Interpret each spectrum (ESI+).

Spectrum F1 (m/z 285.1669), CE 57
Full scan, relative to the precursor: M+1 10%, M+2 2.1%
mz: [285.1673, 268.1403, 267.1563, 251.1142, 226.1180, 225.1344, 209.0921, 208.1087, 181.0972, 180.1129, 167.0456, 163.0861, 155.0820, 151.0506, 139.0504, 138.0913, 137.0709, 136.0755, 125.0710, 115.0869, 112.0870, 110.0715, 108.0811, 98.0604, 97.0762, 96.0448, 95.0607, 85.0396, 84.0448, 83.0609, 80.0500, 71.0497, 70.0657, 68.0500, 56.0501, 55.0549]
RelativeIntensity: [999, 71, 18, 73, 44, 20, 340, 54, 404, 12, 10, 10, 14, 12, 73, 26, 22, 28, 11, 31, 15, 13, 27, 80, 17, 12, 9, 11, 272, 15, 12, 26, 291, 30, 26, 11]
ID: Ion C11H21N6O3+, likely [M+H]+ of C11H20N6O3; structure open. Class: Carboxylic acids and derivatives. It comes off at 161 s.
Fragment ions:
56.0501 = C3H6N+
68.0500 = C4H6N+
70.0657 = C4H8N+
71.0497 = C4H7O+
84.0448 = C4H6NO+
97.0762 = C5H9N2+ (C6H12N4O3 lost)
98.0604 = C5H8NO+ (C6H13N5O2 lost)
108.0811 = C7H10N+ (C4H11N5O3 lost)
115.0869 = C5H11N2O+ (C6H10N4O2 lost)
136.0755 = C8H10NO+ (C3H11N5O2 lost)
137.0709 = C7H9N2O+ (C4H12N4O2 lost)
138.0913 = C8H12NO+ (C3H9N5O2 lost)
139.0504 = C6H7N2O2+ (C5H14N4O lost)
181.0972 = C9H13N2O2+ (C2H8N4O lost)
208.1087 = C10H14N3O2+ (CH7N3O lost)
225.1344 = C10H17N4O2+ (CH4N2O lost)
226.1180 = C8H14N6O2+•
267.1563 = C11H19N6O2+ (H2O lost)
268.1403 = C11H18N5O3+ (NH3 lost)
285.1673 = C11H21N6O3+ precursor
Candidates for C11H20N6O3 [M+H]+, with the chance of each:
N=C(N)NCCCC1NC(=O)C(CCC(N)=O)NC1=O (in silico) (0.14)
not listed (0.86)

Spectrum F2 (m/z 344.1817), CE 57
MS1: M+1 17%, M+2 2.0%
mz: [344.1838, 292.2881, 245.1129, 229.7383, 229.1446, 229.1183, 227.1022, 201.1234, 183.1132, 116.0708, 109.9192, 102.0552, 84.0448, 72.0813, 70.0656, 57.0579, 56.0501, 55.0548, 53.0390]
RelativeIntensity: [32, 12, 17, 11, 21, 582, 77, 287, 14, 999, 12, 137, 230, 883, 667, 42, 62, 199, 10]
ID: Ion C15H26N3O6+, likely [M+H]+ of C15H25N3O6; structure open. Class: Carboxylic acids and derivatives. It comes off at 161 s.
Fragment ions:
55.0548 = C4H7+
56.0501 = C3H6N+
70.0656 = C4H8N+
72.0813 = C4H10N+
84.0448 = C4H6NO+
102.0552 = C4H8NO2+
116.0708 = C5H10NO2+
201.1234 = C9H17N2O3+ (C6H9NO3 lost)
227.1022 = C10H15N2O4+ (C5H11NO2 lost)
229.1183 = C10H17N2O4+ (C5H9NO2 lost)
344.1838 = C15H26N3O6+ precursor
Candidates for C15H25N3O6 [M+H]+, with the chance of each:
Val-Glu-Pro, CC(C)C(N)C(=O)NC(CCC(=O)O)C(=O)N1CCCC1C(=O)O (0.38)
Glu-Val-Pro, CC(C)C(NC(=O)C(N)CCC(=O)O)C(=O)N1CCCC1C(=O)O (0.11)
not listed (0.51)

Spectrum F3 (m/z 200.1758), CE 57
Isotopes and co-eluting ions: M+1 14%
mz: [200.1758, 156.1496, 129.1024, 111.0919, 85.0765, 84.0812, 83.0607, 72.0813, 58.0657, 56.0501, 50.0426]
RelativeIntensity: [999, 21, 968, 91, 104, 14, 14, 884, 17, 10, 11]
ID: The ion is C10H22N3O+. It comes off at 161 s.
Fragment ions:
72.0813 = C4H10N+ (C6H12N2O lost)
85.0765 = C4H9N2+ (C6H13NO lost)
111.0919 = C6H11N2+ (C4H11NO lost)
129.1024 = C6H13N2O+ (C4H9N lost)
200.1758 = C10H22N3O+ precursor

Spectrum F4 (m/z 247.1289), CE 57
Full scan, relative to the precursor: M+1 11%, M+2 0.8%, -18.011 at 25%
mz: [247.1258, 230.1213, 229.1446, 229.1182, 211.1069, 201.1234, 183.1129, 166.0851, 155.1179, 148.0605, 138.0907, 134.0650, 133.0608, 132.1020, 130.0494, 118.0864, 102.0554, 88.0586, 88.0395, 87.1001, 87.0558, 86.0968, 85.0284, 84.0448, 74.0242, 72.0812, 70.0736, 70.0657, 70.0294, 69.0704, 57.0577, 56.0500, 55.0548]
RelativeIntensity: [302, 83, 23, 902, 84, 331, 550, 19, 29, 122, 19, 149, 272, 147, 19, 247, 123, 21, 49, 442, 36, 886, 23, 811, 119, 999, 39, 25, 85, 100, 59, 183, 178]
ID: The ion is C10H19N2O5+. Class: Carboxylic acids and derivatives. It comes off at 161 s.
Fragment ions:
55.0548 = C4H7+ (C6H12N2O5 lost)
56.0500 = C3H6N+ (C7H13NO5 lost)
69.0704 = C5H9+ (C5H10N2O5 lost)
70.0294 = C3H4NO+ (C7H15NO4 lost)
72.0812 = C4H10N+ (C6H9NO5 lost)
74.0242 = C2H4NO2+ (C8H15NO3 lost)
84.0448 = C4H6NO+ (C6H13NO4 lost)
86.0968 = C5H12N+ (C5H7NO5 lost)
88.0395 = C3H6NO2+ (C7H13NO3 lost)
102.0554 = C4H8NO2+ (C6H11NO3 lost)
118.0864 = C5H12NO2+ (C5H7NO3 lost)
132.1020 = C6H14NO2+ (C4H5NO3 lost)
133.0608 = C4H9N2O3+ (C6H10O2 lost)
148.0605 = C5H10NO4+ (C5H9NO lost)
183.1129 = C9H15N2O2+ (CH2O2 + H2O lost)
201.1234 = C9H17N2O3+ (CH2O2 lost)
229.1182 = C10H17N2O4+ (H2O lost)

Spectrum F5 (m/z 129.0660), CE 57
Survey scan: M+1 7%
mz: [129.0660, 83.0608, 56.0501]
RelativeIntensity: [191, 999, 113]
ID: The ion is C5H9N2O2+. Class: Carboxylic acids and derivatives. May be an in-source fragment. It comes off at 161 s.
Fragment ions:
56.0501 = C3H6N+ (C2H3NO2 lost)
83.0608 = C4H7N2+ (CH2O2 lost)
129.0660 = C5H9N2O2+ precursor

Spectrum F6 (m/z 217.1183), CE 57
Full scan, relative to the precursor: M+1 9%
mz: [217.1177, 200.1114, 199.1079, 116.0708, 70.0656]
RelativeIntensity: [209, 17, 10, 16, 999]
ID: Ion C9H17N2O4+, likely [M+H]+ of C9H16N2O4; structure open. Class: Carboxylic acids and derivatives. It comes off at 161 s.
Fragment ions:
70.0656 = C4H8N+ (C5H9NO4 lost)
217.1177 = C9H17N2O4+ precursor
Candidates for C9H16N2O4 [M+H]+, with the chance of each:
prolylthreonine, CC(O)C(NC(=O)C1CCCN1)C(=O)O (0.47)
H-thr-pro-oh, CC(O)C(N)C(=O)N1CCCC1C(=O)O (0.04)
not listed (0.49)

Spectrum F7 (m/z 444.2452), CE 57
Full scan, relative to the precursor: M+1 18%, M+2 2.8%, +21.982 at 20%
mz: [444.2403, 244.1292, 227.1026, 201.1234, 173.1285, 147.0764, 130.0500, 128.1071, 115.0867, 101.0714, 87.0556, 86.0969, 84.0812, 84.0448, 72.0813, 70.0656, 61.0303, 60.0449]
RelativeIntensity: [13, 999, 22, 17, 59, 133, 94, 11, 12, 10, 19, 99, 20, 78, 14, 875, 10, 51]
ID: Ion C19H34N5O7+, likely [M+H]+ of C19H33N5O7; structure open. It comes off at 162 s.
Fragment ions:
60.0449 = C2H6NO+
70.0656 = C4H8N+
84.0448 = C4H6NO+
86.0969 = C5H12N+
130.0500 = C5H8NO3+
147.0764 = C5H11N2O3+
173.1285 = C8H17N2O2+
244.1292 = C10H18N3O4+

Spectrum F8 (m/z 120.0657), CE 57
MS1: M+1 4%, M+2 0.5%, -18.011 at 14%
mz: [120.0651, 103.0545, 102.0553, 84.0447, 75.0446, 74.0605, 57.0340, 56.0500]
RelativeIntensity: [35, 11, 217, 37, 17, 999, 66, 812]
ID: Ion C4H10NO3+, likely [M+H]+ of C4H9NO3; structure open. Class: Carboxylic acids and derivatives. It comes off at 162 s.
Fragment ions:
56.0500 = C3H6N+ (CH2O2 + H2O lost)
57.0340 = C3H5O+ (CH5NO2 lost)
74.0605 = C3H8NO+ (CH2O2 lost)
102.0553 = C4H8NO2+ (H2O lost)
120.0651 = C4H10NO3+ precursor
Candidates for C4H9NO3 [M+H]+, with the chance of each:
threonine, CC(O)C(N)C(=O)O (0.16)
not listed (0.84)

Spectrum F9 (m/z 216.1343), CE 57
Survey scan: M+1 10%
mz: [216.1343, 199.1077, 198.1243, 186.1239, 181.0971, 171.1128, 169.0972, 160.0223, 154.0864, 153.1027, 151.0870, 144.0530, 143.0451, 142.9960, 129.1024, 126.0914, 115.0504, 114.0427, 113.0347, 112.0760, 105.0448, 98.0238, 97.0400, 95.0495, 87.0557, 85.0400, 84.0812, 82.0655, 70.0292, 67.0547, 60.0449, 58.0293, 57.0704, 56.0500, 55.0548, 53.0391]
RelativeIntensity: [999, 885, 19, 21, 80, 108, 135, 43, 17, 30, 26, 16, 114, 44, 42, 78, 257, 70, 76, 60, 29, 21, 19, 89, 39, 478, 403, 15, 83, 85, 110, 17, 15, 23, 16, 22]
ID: The ion is C9H18N3O3+. Class: Carboxylic acids and derivatives. It comes off at 162 s.
Fragment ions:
60.0449 = C2H6NO+ (C7H12N2O2 lost)
67.0547 = C5H7+ (C4H11N3O3 lost)
70.0292 = C3H4NO+ (C6H14N2O2 lost)
84.0812 = C5H10N+ (C4H8N2O3 lost)
85.0400 = C3H5N2O+ (C6H13NO2 lost)
87.0557 = C3H7N2O+ (C6H11NO2 lost)
95.0495 = C6H7O+ (C3H11N3O2 lost)
112.0760 = C6H10NO+ (C3H8N2O2 lost)
113.0347 = C4H5N2O2+ (C5H13NO lost)
115.0504 = C4H7N2O2+ (C5H11NO lost)
126.0914 = C7H12NO+ (C2H6N2O2 lost)
129.1024 = C6H13N2O+ (C3H5NO2 lost)
143.0451 = C5H7N2O3+ (C4H11N lost)
169.0972 = C8H13N2O2+ (CH5NO lost)
171.1128 = C8H15N2O2+ (CH3NO lost)
181.0971 = C9H13N2O2+ (H2O + NH3 lost)
199.1077 = C9H15N2O3+ (NH3 lost)
216.1343 = C9H18N3O3+ precursor

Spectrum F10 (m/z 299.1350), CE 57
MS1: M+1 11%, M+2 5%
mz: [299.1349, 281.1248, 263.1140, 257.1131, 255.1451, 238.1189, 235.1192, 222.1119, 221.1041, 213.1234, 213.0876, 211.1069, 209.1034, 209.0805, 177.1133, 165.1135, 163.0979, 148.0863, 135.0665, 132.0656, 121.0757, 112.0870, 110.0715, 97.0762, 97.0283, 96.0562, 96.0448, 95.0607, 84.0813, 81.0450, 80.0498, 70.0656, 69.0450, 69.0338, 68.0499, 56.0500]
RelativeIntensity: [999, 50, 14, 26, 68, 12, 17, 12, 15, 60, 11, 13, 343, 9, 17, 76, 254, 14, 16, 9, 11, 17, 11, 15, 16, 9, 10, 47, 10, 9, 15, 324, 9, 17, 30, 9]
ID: Ion C12H19N4O5+, likely [M+H]+ of C12H18N4O5; structure open. It comes off at 162 s.
Fragment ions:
68.0499 = C4H6N+
69.0338 = C4H5O+
70.0656 = C4H8N+
80.0498 = C5H6N+
95.0607 = C5H7N2+
97.0283 = C5H5O2+
97.0762 = C5H9N2+
112.0870 = C5H10N3+ (C7H9NO5 lost)
209.1034 = C9H13N4O2+ (C3H6O3 lost)
213.1234 = C10H17N2O3+ (C2H2N2O2 lost)
221.1041 = C10H13N4O2+ (C2H6O3 lost)
235.1192 = C11H15N4O2+ (CH2O2 + H2O lost)
255.1451 = C11H19N4O3+ (CO2 lost)
257.1131 = C11H17N2O5+ (CH2N2 lost)
263.1140 = C12H15N4O3+ (2 H2O lost)
281.1248 = C12H17N4O4+ (H2O lost)
299.1349 = C12H19N4O5+ precursor

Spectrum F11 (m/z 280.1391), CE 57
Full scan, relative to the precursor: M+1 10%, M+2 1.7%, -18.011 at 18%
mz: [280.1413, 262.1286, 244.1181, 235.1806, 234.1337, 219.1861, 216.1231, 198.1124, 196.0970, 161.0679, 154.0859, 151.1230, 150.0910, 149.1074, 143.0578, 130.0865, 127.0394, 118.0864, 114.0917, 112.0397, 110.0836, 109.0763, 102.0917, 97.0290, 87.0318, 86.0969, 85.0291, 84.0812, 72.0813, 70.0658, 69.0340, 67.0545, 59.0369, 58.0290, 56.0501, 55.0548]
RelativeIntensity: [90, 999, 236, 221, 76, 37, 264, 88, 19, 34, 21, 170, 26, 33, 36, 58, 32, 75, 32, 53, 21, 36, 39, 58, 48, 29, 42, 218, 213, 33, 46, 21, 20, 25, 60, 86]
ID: Ion C11H22NO7+, likely [M+H]+ of C11H21NO7; structure open. Class: Carboxylic acids and derivatives. It comes off at 162 s.
Fragment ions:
55.0548 = C4H7+
56.0501 = C3H6N+
69.0340 = C4H5O+
72.0813 = C4H10N+
84.0812 = C5H10N+ (C6H12O7 lost)
85.0291 = C4H5O2+ (C7H17NO5 lost)
97.0290 = C5H5O2+ (C6H17NO5 lost)
112.0397 = C5H6NO2+ (C6H16O5 lost)
118.0864 = C5H12NO2+ (C6H10O5 lost)
130.0865 = C6H12NO2+ (C5H10O5 lost)
198.1124 = C10H16NO3+ (CH6O4 lost)
216.1231 = C10H18NO4+ (CH2O2 + H2O lost)
234.1337 = C10H20NO5+ (CH2O2 lost)
244.1181 = C11H18NO5+ (2 H2O lost)
262.1286 = C11H20NO6+ (H2O lost)
280.1413 = C11H22NO7+ precursor
Candidates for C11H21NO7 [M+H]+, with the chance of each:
N-(1-Deoxy-1-fructosyl)valine, CC(C)C(NCC1(O)OC(CO)C(O)C1O)C(=O)O (0.07)
N-(1-deoxy-fructopyranos-1-yl)-valine betaine, CC(C)C(NCC1(O)OCC(O)C(O)C1O)C(=O)O (0.06)
CC(C)C(NCC(=O)C(O)C(O)C(O)CO)C(=O)O (0.05)
not listed (0.82)

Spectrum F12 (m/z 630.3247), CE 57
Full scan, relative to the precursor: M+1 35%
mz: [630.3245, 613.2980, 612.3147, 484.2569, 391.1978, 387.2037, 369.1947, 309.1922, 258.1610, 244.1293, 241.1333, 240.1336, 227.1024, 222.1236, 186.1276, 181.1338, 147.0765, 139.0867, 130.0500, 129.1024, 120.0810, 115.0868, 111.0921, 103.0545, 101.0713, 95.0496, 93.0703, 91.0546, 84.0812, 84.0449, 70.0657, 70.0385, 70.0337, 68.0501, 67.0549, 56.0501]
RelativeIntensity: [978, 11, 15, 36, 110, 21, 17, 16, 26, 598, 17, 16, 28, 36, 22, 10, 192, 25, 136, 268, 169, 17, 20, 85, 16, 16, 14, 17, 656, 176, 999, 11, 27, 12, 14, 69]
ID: Ion C30H44N7O8+, likely [M+H]+ of C30H43N7O8; structure open. Class: Polypeptides. It comes off at 162 s.
Fragment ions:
56.0501 = C3H6N+
70.0657 = C4H8N+
84.0449 = C4H6NO+
84.0812 = C5H10N+
103.0545 = C8H7+
120.0810 = C8H10N+
129.1024 = C6H13N2O+
130.0500 = C5H8NO3+
147.0765 = C5H11N2O3+
244.1293 = C10H18N3O4+
391.1978 = C19H27N4O5+
630.3245 = C30H44N7O8+ precursor
Candidates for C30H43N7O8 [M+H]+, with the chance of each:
NCCCCC(NC(=O)C1CCC(=O)N1)C(=O)NC(Cc1ccccc1)C(=O)N1CCCC1C(=O)NC(CCC(N)=O)C(=O)O (in silico) (0.23)
not listed (0.77)

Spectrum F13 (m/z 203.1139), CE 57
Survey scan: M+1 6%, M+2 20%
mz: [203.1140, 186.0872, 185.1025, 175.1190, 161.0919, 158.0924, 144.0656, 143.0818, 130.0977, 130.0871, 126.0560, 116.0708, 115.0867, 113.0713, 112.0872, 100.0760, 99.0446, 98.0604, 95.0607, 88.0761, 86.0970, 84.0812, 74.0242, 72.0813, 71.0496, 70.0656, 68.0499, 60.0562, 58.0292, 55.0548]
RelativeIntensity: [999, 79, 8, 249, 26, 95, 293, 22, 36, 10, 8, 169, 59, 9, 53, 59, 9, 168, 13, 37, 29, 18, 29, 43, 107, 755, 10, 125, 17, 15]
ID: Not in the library, but it fragments like C4:0 N-Acyl Arginine (CCCC(=O)NC(CCCN=C(N)N)C(=O)O) offset by -42.0470 = -C3H6. So [M+H]+ of C7H14N4O3. The scaffold is a hypothesis. It comes off at 163 s.
Fragment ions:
58.0292 = C2H4NO+ (C5H11N3O2 lost)
70.0656 = C4H8N+ (C3H7N3O3 lost)
71.0496 = C4H7O+ (C3H8N4O2 lost)
72.0813 = C4H10N+ (C3H5N3O3 lost)
74.0242 = C2H4NO2+ (C5H11N3O lost)
88.0761 = C4H10NO+ (C3H5N3O2 lost)
95.0607 = C5H7N2+ (C2H8N2O3 lost)
98.0604 = C5H8NO+ (C2H7N3O2 lost)
100.0760 = C5H10NO+ (C2H5N3O2 lost)
112.0872 = C5H10N3+ (C2H5NO3 lost)
113.0713 = C5H9N2O+ (C2H6N2O2 lost)
115.0867 = C5H11N2O+ (C2H4N2O2 lost)
116.0708 = C5H10NO2+ (C2H5N3O lost)
130.0977 = C5H12N3O+ (C2H3NO2 lost)
143.0818 = C6H11N2O2+ (CH4N2O lost)
144.0656 = C6H10NO3+ (CH5N3 lost)
158.0924 = C6H12N3O2+ (CH3NO lost)
161.0919 = C6H13N2O3+ (CH2N2 lost)
175.1190 = C6H15N4O2+ (CO lost)
186.0872 = C7H12N3O3+ (NH3 lost)
203.1140 = C7H15N4O3+ precursor

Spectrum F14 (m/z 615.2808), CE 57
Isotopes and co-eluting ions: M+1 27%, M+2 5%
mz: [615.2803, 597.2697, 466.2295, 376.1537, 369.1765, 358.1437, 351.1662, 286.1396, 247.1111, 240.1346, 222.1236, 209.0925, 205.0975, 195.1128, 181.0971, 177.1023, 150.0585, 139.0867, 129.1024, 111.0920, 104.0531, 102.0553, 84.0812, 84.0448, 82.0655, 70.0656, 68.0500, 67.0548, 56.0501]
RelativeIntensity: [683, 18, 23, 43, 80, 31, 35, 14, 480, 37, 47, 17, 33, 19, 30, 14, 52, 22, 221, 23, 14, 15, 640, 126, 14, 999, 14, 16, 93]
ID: Ion C26H43N6O9S+, likely [M+H]+ of C26H42N6O9S; structure open. Class: Polypeptides. It comes off at 163 s.
Fragment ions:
56.0501 = C3H6N+
70.0656 = C4H8N+
84.0448 = C4H6NO+
84.0812 = C5H10N+
129.1024 = C6H13N2O+
150.0585 = C5H12NO2S+
222.1236 = C11H16N3O2+
376.1537 = C15H26N3O6S+
615.2803 = C26H43N6O9S+ precursor
Candidates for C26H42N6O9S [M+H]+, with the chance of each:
CSCCC(NC(=O)C1CCCN1C(=O)C(CCC(=O)O)NC(=O)C(CCCCN)NC(=O)C1CCC(=O)N1)C(=O)O (in silico) (0.21)
not listed (0.79)

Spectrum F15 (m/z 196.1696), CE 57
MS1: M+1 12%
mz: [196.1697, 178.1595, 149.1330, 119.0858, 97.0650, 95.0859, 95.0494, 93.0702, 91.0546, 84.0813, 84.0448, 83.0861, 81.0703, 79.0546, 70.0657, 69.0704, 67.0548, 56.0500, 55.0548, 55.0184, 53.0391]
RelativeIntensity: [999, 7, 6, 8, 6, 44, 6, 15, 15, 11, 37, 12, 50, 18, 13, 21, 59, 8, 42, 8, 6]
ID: Ion C12H22NO+, likely [M+H]+ of C12H21NO; structure open. It comes off at 164 s.
Fragment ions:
53.0391 = C4H5+ (C8H17NO lost)
55.0184 = C3H3O+ (C9H19N lost)
55.0548 = C4H7+ (C8H15NO lost)
56.0500 = C3H6N+ (C9H16O lost)
67.0548 = C5H7+ (C7H15NO lost)
69.0704 = C5H9+ (C7H13NO lost)
70.0657 = C4H8N+ (C8H14O lost)
79.0546 = C6H7+ (C6H15NO lost)
81.0703 = C6H9+ (C6H13NO lost)
83.0861 = C6H11+ (C6H11NO lost)
84.0448 = C4H6NO+ (C8H16 lost)
84.0813 = C5H10N+ (C7H12O lost)
91.0546 = C7H7+ (C5H15NO lost)
93.0702 = C7H9+ (C5H13NO lost)
95.0494 = C6H7O+ (C6H15N lost)
95.0859 = C7H11+ (C5H11NO lost)
97.0650 = C6H9O+ (C6H13N lost)
119.0858 = C9H11+ (C3H11NO lost)
149.1330 = C11H17+ (CH5NO lost)
178.1595 = C12H20N+ (H2O lost)
196.1697 = C12H22NO+ precursor
Candidates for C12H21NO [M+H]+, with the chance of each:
5-[(E)-oct-1-enyl]pyrrolidin-2-one, CCCCCCC=CC1CCC(=O)N1 (0.16)
not listed (0.84)

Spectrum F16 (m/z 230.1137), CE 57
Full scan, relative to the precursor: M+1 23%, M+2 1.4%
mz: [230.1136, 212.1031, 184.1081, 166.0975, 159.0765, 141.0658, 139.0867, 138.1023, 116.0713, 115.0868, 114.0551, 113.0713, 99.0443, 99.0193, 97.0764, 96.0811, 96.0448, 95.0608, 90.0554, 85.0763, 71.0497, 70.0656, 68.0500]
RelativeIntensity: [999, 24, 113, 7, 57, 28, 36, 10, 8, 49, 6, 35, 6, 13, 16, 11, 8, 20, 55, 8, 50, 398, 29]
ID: The ion is C9H16N3O4+. Class: Carboxylic acids and derivatives. It comes off at 164 s.
Fragment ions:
68.0500 = C4H6N+ (C5H10N2O4 lost)
70.0656 = C4H8N+ (C5H8N2O4 lost)
71.0497 = C4H7O+ (C5H9N3O3 lost)
90.0554 = C3H8NO2+ (C6H8N2O2 lost)
95.0608 = C5H7N2+ (C4H9NO4 lost)
97.0764 = C5H9N2+ (C4H7NO4 lost)
113.0713 = C5H9N2O+ (C4H7NO3 lost)
115.0868 = C5H11N2O+ (C4H5NO3 lost)
139.0867 = C7H11N2O+ (C2H5NO3 lost)
141.0658 = C6H9N2O2+ (C3H7NO2 lost)
159.0765 = C6H11N2O3+ (C3H5NO lost)
184.1081 = C8H14N3O2+ (CH2O2 lost)
212.1031 = C9H14N3O3+ (H2O lost)
230.1136 = C9H16N3O4+ precursor

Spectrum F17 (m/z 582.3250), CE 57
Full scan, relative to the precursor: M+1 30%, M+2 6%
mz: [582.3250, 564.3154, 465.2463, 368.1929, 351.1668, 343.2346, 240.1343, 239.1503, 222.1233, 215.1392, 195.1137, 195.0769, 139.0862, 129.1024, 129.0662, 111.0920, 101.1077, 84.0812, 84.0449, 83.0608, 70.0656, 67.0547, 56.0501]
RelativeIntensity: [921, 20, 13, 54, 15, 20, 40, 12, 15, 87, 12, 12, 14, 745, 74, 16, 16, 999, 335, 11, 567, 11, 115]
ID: Ion C26H44N7O8+, likely [M+H]+ of C26H43N7O8; structure open. It comes off at 164 s.
Fragment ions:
56.0501 = C3H6N+
70.0656 = C4H8N+
84.0449 = C4H6NO+
84.0812 = C5H10N+
129.0662 = C5H9N2O2+
129.1024 = C6H13N2O+
215.1392 = C10H19N2O3+
368.1929 = C16H26N5O5+
582.3250 = C26H44N7O8+ precursor
Candidates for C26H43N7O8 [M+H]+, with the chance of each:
CC(C)C(NC(=O)C1CCCN1C(=O)C(CCCCN)NC(=O)C(CCC(N)=O)NC(=O)C1CCC(=O)N1)C(=O)O (in silico) (0.21)
not listed (0.79)

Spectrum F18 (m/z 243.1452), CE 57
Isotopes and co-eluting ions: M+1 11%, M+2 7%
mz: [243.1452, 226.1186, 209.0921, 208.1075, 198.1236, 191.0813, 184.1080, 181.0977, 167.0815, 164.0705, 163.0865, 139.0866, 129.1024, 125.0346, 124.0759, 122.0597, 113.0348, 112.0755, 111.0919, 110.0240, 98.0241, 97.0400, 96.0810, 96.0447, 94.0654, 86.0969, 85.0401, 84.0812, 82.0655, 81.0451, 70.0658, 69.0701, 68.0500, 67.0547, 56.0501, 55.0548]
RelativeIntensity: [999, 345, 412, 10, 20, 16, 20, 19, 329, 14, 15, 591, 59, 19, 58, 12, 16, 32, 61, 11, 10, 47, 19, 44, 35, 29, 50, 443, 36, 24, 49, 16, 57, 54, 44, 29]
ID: The ion is C10H19N4O3+. Class: Carboxylic acids and derivatives. It comes off at 164 s.
Fragment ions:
55.0548 = C4H7+ (C6H12N4O3 lost)
56.0501 = C3H6N+ (C7H13N3O3 lost)
67.0547 = C5H7+ (C5H12N4O3 lost)
68.0500 = C4H6N+ (C6H13N3O3 lost)
70.0658 = C4H8N+ (C6H11N3O3 lost)
81.0451 = C4H5N2+ (C6H14N2O3 lost)
82.0655 = C5H8N+ (C5H11N3O3 lost)
84.0812 = C5H10N+ (C5H9N3O3 lost)
85.0401 = C3H5N2O+ (C7H14N2O2 lost)
86.0969 = C5H12N+ (C5H7N3O3 lost)
94.0654 = C6H8N+ (C4H11N3O3 lost)
96.0447 = C5H6NO+ (C5H13N3O2 lost)
97.0400 = C4H5N2O+ (C6H14N2O2 lost)
111.0919 = C6H11N2+ (C4H8N2O3 lost)
112.0755 = C6H10NO+ (C4H9N3O2 lost)
124.0759 = C7H10NO+ (C3H9N3O2 lost)
129.1024 = C6H13N2O+ (C4H6N2O2 lost)
139.0866 = C7H11N2O+ (C3H8N2O2 lost)
167.0815 = C8H11N2O2+ (C2H8N2O lost)
226.1186 = C10H16N3O3+ (NH3 lost)
243.1452 = C10H19N4O3+ precursor
Candidates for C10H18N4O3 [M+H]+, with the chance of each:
2-amino-N-(2-oxoazepan-3-yl)butanediamide, NC(=O)CC(N)C(=O)NC1CCCCNC1=O (0.29)
2-[5-(4-aminobutyl)-3,6-dioxopiperazin-2-yl]acetamide, NCCCCC1NC(=O)C(CC(N)=O)NC1=O (in silico) (0.03)
not listed (0.68)

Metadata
Acquired on: Thermo Q Exactive HF hybrid Orbitrap
Sample metadata: medium: Brain Heart Infusion; dose: 20 µM; run type: medium control; material: bacterial growth medium; factor: Flumazenil; chromatography: HILIC; ACQUITY UPLC BEH Amide (150 x 2.1mm,1.7um)
Dataset: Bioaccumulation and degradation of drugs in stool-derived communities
